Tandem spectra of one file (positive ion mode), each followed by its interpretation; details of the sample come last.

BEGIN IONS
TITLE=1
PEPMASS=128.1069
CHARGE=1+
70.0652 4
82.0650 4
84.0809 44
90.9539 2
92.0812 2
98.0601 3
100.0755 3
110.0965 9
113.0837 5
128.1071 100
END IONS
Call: The ion is C7H14NO+. It comes off at 359 s. CE 53.

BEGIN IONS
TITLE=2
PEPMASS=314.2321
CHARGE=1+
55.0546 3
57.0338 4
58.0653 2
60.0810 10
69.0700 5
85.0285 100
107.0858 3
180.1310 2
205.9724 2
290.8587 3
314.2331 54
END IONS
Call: The ion is C17H32NO4+. It comes off at 362 s. CE 53.

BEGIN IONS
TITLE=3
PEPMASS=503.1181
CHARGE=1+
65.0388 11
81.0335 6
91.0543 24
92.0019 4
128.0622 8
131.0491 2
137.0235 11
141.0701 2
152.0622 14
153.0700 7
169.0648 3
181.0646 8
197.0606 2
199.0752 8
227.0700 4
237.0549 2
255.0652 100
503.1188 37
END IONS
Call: Level 3: C24H22O12 | [M+H]+ | Malonyldaidzin or isomer | O=C(O)CC(=O)OCC1OC(Oc2ccc3c(=O)c(-c4ccc(O)cc4)coc3c2)C(O)C(O)C1O. It comes off at 363 s. CE 53.

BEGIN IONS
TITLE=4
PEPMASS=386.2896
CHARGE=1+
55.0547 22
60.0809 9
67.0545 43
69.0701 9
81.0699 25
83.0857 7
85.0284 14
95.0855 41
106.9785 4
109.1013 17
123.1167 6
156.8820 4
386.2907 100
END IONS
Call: The ion is C21H40NO5+. It comes off at 363 s. CE 53.

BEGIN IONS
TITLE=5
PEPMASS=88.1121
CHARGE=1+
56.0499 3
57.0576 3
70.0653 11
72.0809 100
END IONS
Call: The ion is C5H14N+. It comes off at 369 s. CE 53.
Structure candidates for C5H13N [M+H]+, most likely first: N,N-Dimethylisopropylamine, CC(C)N(C)C 0.07; N,N-dimethylpropan-1-amine, CCCN(C)C 0.04; none of these 0.89

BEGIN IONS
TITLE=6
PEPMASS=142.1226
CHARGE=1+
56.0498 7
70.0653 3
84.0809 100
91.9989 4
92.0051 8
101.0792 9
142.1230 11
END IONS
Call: Ion C8H16NO+, likely [M+H]+ of C8H15NO; structure open. It comes off at 373 s. CE 53.
Structure candidates for C8H15NO [M+H]+, most likely first: Pelletierine, CC(=O)CC1CCCCN1 0.42; Hygrine, CC(=O)CC1CCCN1C 0.07; 3-prop-2-enoxypiperidine, C=CCOC1CCCNC1 0.05; none of these 0.46

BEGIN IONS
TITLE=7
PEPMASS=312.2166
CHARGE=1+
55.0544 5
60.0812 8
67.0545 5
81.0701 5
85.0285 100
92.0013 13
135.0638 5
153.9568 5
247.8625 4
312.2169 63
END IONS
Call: The ion is C17H30NO4+. It comes off at 373 s. CE 53.

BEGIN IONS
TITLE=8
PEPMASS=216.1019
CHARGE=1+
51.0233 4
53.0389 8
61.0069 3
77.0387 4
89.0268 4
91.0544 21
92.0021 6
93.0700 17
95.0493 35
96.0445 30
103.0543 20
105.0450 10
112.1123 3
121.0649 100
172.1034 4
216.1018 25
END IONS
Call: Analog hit: FA 8:2;O amide of tyramine | [M+H-H2O]+ | delta -42.0470 | -C3H6. (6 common, 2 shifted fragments) Ion formula C13H14NO2+. The formula is firmer than the structure. It comes off at 376 s. CE 53.

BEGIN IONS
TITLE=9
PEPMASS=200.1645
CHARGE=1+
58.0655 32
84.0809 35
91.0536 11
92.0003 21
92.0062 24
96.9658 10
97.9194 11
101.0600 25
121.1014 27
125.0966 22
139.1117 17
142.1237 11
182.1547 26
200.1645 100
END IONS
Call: Best ion formula, uncertain: C11H22NO2+. It comes off at 376 s. CE 53.

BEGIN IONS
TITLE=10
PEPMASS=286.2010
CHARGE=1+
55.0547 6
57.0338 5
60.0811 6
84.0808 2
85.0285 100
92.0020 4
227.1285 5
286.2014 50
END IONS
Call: The ion is C15H28NO4+. It comes off at 379 s. CE 53.

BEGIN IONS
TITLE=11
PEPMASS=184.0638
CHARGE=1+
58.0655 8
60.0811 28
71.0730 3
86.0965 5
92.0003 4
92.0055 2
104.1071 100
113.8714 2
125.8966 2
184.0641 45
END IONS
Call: The ion is C5H14NO4S+. It comes off at 386 s. CE 53.

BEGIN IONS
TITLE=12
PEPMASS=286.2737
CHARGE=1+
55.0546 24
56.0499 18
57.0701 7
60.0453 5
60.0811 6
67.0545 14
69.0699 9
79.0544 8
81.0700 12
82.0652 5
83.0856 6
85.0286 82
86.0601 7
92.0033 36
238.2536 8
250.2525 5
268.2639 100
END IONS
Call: Ion C17H36NO2+, likely [M+H]+ of C17H35NO2; structure open. It comes off at 386 s. CE 53.
Structure candidates for C17H35NO2 [M+H]+, most likely first: CCCCCCCCCCCC1CCC(O)C(CO)N1 (in silico) 0.10; none of these 0.90

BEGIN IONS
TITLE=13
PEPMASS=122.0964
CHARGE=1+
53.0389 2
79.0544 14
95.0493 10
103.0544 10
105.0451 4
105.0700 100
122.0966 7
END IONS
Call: Phenethylamine, C8H11N, [M+H]+, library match (level 2). SMILES NCCc1ccccc1 A positional isomer or stereoisomer could give the same spectrum. It comes off at 392 s. CE 53.

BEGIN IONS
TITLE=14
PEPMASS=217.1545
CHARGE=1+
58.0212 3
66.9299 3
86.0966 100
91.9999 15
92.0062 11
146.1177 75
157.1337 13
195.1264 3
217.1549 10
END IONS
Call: Ion C10H21N2O3+, likely [M+H]+ of C10H20N2O3; structure open. Class: Carboxylic acids and derivatives. It comes off at 393 s. CE 53.

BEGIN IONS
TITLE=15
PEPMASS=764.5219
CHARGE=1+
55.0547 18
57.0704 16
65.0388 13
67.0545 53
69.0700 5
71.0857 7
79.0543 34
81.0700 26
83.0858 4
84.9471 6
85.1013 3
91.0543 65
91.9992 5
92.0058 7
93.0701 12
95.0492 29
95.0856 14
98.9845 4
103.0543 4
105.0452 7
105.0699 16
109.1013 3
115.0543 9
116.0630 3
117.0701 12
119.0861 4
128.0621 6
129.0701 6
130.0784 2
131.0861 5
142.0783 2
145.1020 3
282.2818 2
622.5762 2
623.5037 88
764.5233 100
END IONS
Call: The ion is C43H75NO8P+. It comes off at 396 s. CE 53.

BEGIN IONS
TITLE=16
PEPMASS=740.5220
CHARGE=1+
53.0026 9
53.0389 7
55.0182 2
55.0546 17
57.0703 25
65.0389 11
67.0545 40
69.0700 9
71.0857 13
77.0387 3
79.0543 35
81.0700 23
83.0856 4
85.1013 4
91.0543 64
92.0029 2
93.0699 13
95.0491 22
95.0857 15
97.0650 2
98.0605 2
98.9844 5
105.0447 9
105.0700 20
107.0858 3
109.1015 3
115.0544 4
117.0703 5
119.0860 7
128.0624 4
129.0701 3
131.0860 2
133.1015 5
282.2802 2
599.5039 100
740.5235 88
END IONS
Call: Lipid: PE 36:4 (C41H74NO8P, [M+H]+). Only the total of carbons and double bonds is known. It comes off at 396 s. CE 53.

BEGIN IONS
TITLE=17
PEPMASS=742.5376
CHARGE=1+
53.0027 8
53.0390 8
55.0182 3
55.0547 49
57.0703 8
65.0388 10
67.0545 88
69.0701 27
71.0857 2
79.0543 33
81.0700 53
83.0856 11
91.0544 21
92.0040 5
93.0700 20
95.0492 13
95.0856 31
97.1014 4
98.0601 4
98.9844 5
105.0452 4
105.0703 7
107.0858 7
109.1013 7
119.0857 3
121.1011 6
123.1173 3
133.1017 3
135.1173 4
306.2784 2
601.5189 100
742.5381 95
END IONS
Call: Lipid: PE 36:3 (C41H76NO8P, [M+H]+). Only the total of carbons and double bonds is known. It comes off at 402 s. CE 53.

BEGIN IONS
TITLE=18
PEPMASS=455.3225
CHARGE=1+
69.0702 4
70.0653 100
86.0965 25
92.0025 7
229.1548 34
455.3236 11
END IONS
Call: The ion is C23H43N4O5+. Class: Polypeptides. It comes off at 409 s. CE 53.

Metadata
Species: Mus musculus
Instrument: Thermo Q Exactive Orbitrap
Time: 4 h after injection
Material: duodenum intestinal content
Treatment: vehicle (saline)
Run details: sample source: Intestinal content; chromatography: HILIC; Merck SeQuant ZIC-HILIC (150 x 2.1 mm, 5 µm); treatment group: Vehicle
Project: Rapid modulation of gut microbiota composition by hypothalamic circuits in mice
